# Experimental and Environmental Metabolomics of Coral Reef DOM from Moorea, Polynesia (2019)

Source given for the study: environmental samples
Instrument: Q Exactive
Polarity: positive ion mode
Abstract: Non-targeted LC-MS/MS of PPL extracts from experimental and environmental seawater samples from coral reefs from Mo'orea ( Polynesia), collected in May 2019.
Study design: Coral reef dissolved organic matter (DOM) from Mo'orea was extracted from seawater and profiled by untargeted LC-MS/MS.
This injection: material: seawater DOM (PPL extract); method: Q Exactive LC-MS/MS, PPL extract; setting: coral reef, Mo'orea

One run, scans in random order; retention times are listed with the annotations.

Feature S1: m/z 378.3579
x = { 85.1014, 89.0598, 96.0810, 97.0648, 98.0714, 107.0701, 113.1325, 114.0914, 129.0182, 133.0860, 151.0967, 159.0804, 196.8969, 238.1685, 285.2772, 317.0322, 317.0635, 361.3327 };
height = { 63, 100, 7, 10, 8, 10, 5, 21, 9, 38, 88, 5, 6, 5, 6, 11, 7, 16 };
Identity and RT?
Composition C21H48NO4+; not identified further. Class: Organooxygen compounds. (p = 1.00). Retention 11.7 min.
Fragment ions: 361.3327 C21H45O4+; 151.0967 C6H15O4+; 113.1325 C8H17+; 107.0701 C4H11O3+; 97.0648 C6H9O+; 85.1014 C6H13+

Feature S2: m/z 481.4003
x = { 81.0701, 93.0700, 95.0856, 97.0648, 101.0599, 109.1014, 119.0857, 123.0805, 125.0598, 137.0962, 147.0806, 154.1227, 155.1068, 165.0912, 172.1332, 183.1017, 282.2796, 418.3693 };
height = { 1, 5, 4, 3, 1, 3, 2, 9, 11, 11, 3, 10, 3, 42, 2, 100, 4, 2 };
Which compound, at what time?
Best ion formula, uncertain: C28H53N2O4+. This ion alone may not settle the call. (p = 0.87). Retention 11.6 min.
Fragment ions: 282.2796 C18H36NO+; 183.1017 C10H15O3+; 154.1227 C9H16NO+; 95.0856 C7H11+; 93.0700 C7H9+

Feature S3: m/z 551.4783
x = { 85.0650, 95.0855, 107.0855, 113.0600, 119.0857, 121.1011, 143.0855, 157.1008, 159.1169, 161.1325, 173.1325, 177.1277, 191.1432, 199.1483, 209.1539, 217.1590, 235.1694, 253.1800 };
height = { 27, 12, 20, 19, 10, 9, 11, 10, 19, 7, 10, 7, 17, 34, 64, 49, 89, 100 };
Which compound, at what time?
Composition C33H63N2O4+; not identified further. This ion alone may not settle the call. (p = 0.93). Retention 12.4 min.
Fragment ions: 253.1800 C15H25O3+; 235.1694 C15H23O2+; 217.1590 C15H21O+; 209.1539 C13H21O2+; 199.1483 C15H19+; 191.1432 C13H19O+; 177.1277 C12H17O+; 173.1325 C13H17+; 161.1325 C12H17+; 159.1169 C12H15+; 157.1008 C12H13+; 143.0855 C11H11+; 119.0857 C9H11+; 113.0600 C6H9O2+; 107.0855 C8H11+; 95.0855 C7H11+; 85.0650 C5H9O+

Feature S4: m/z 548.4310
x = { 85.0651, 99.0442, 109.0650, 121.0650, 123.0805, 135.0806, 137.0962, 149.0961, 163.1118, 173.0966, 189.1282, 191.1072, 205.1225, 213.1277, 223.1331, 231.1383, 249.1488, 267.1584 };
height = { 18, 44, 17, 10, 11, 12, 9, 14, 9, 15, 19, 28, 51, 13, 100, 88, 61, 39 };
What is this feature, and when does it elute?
Composition C33H58NO5+; not identified further. (p = 0.97). Retention 11.9 min.
Fragment ions: 267.1584 C15H23O4+; 249.1488 C15H21O3+; 231.1383 C15H19O2+; 223.1331 C13H19O3+; 213.1277 C15H17O+; 205.1225 C13H17O2+; 191.1072 C12H15O2+; 189.1282 C13H17O+; 173.0966 C12H13O+; 163.1118 C11H15O+; 109.0650 C7H9O+; 99.0442 C5H7O2+; 85.0651 C5H9O+

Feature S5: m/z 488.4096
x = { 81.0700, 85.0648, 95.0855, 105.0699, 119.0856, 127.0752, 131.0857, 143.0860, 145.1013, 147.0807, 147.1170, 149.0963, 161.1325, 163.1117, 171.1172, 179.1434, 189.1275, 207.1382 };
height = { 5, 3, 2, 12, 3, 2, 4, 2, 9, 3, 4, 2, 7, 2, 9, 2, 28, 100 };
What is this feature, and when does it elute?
Best ion formula, uncertain: C31H54NO3+. (p = 0.80). Retention 12.1 min.
Fragment ions: 207.1382 C13H19O2+; 189.1275 C13H17O+; 171.1172 C13H15+; 161.1325 C12H17+; 131.0857 C10H11+; 105.0699 C8H9+; 81.0700 C6H9+

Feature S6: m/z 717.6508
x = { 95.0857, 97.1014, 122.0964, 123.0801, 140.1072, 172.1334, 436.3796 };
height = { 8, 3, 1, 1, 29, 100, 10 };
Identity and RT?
Precursor ion composition C45H85N2O4+; no structure assigned. Retention 12.3 min.
Fragment ions: 436.3796 C27H50NO3+; 172.1334 C9H18NO2+; 140.1072 C8H14NO+; 95.0857 C7H11+

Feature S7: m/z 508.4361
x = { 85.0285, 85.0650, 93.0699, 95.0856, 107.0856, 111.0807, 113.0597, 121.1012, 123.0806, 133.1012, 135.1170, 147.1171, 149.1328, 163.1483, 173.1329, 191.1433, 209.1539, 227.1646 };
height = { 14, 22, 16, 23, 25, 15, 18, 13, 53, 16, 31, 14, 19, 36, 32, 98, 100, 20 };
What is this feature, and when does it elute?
Composition C31H58NO4+; not identified further. (p = 1.00). Retention 12.4 min.
Fragment ions: 227.1646 C13H23O3+; 209.1539 C13H21O2+; 191.1433 C13H19O+; 173.1329 C13H17+; 163.1483 C12H19+; 149.1328 C11H17+; 147.1171 C11H15+; 135.1170 C10H15+; 113.0597 C6H9O2+; 111.0807 C7H11O+; 107.0856 C8H11+; 95.0856 C7H11+; 93.0699 C7H9+; 85.0650 C5H9O+; 85.0285 C4H5O2+
